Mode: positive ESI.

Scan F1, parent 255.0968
strong (>30%): 84.0809 [C5H10N+] 85.0649 [C5H9O+] 123.0552 [C6H7N2O+] 126.0550 [C6H8NO2+] 130.0500 [C5H8NO3+] 130.0862 [C6H12NO2+] 210.1119
medium (5-30%): 70.0654 [C4H8N+] 85.0285 [C4H5O2+] 97.0284 [C5H5O2+] 108.0443 [C6H6NO+] 124.0393 [C6H6NO2+] 141.0655 [C6H9N2O2+] 238.1082
Assignment: Ion formula probably C11H15N2O5+. RT 0.3 min.

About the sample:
Source: Homo sapiens
Instrument: Q Exactive
Sample: material: stool; extract: ethanol-water (9:1); treatment: sleep restriction/sleep loss; time: visit 1; method: C18 reverse phase, positive mode, Q Exactive
Project: ONR Primary - Stool
